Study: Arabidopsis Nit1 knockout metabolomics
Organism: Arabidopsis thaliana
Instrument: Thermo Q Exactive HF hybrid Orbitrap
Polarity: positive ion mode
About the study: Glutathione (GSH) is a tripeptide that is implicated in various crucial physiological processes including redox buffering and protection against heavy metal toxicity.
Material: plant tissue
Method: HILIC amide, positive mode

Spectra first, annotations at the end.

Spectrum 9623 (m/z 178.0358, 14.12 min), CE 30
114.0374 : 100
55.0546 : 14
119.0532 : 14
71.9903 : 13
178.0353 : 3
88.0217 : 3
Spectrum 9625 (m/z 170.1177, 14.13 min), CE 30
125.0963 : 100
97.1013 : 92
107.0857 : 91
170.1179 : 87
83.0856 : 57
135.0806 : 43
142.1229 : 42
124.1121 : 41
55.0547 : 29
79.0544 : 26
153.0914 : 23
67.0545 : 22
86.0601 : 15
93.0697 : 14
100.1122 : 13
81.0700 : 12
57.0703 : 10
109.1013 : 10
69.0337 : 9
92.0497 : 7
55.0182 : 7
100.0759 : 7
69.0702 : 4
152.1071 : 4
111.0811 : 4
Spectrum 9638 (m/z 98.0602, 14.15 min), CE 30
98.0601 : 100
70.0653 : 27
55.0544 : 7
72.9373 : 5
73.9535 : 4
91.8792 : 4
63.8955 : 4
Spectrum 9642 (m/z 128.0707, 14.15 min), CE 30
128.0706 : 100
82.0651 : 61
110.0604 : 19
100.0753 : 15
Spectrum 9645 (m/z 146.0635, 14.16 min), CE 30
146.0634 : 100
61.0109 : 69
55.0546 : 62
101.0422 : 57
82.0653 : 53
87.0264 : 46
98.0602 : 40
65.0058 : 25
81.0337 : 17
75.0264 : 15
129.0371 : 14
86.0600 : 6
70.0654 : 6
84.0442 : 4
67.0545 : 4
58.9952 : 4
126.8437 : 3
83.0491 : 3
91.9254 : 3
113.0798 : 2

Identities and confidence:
9623 (178.0358): C6H11NOS2, seen as [M+H]+. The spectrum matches sulforaphane, CS(=O)CCCCN=C=S (MSI level 2). Belongs to Organosulfur compounds > Sulfoxides.
Annotated peaks: m/z 178.0353 precursor; m/z 119.0532 C5H11OS+ from *CCCCS(C)=O; m/z 114.0374 C5H8NS+ from *CCCCN=C=S; m/z 71.9903 C2H2NS+; m/z 55.0546 C4H7+
9625 (170.1177): The ion is C9H16NO2+.
Annotated peaks: m/z 170.1179 precursor; m/z 153.0914 C9H13O2+ loss of NH3; m/z 142.1229 C8H16NO+ loss of CO; m/z 135.0806 C9H11O+ loss of H2O + NH3; m/z 125.0963 C8H13O+ loss of CH3NO; m/z 124.1121 C8H14N+ loss of CH2O2; m/z 109.1013 C8H13+ loss of CH3NO2; m/z 107.0857 C8H11+ loss of CH5NO2; m/z 100.1122 C6H14N+ loss of C3H2O2; m/z 100.0759 C5H10NO+ loss of C4H6O; m/z 97.1013 C7H13+ loss of C2H3NO2; m/z 93.0697 C7H9+ loss of C2H7NO2; m/z 92.0497 C6H6N+ loss of C3H10O2; m/z 86.0601 C4H8NO+ loss of C5H8O; m/z 83.0856 C6H11+ loss of C3H5NO2; m/z 81.0700 C6H9+ loss of C3H7NO2; m/z 79.0544 C6H7+ loss of C3H9NO2; m/z 69.0337 C4H5O+; m/z 67.0545 C5H7+; m/z 57.0703 C4H9+; m/z 55.0547 C4H7+; m/z 55.0182 C3H3O+
9638 (98.0602): The ion is C5H8NO+. Possibly formed in the source.
Annotated peaks: m/z 98.0601 precursor; m/z 70.0653 C4H8N+ loss of CO; m/z 55.0544 C4H7+ loss of HNCO
9642 (128.0707): The ion is C6H10NO2+.
Annotated peaks: m/z 128.0706 precursor; m/z 110.0604 C6H8NO+ loss of H2O; m/z 100.0753 C5H10NO+ loss of CO; m/z 82.0651 C5H8N+ loss of CH2O2
9645 (146.0635): The ion is C6H12NOS+. Likely class: Sulfoxides.
Annotated peaks: m/z 146.0634 precursor; m/z 129.0371 C6H9OS+ loss of NH3; m/z 101.0422 C5H9S+ loss of CH3NO; m/z 98.0602 C5H8NO+ loss of CH4S; m/z 87.0264 C4H7S+ loss of C2H5NO; m/z 86.0600 C4H8NO+ loss of C2H4S; m/z 84.0442 C4H6NO+ loss of C2H6S; m/z 82.0653 C5H8N+ loss of CH4OS; m/z 81.0337 C5H5O+ loss of CH7NS; m/z 75.0264 C3H7S+ loss of C3H5NO; m/z 70.0654 C4H8N+ loss of C2H4OS; m/z 67.0545 C5H7+ loss of CH5NOS; m/z 65.0058 CH5OS+ loss of C5H7N; m/z 61.0109 C2H5S+ loss of C4H7NO; m/z 58.9952 C2H3S+ loss of C4H9NO; m/z 55.0546 C4H7+ loss of C2H5NOS
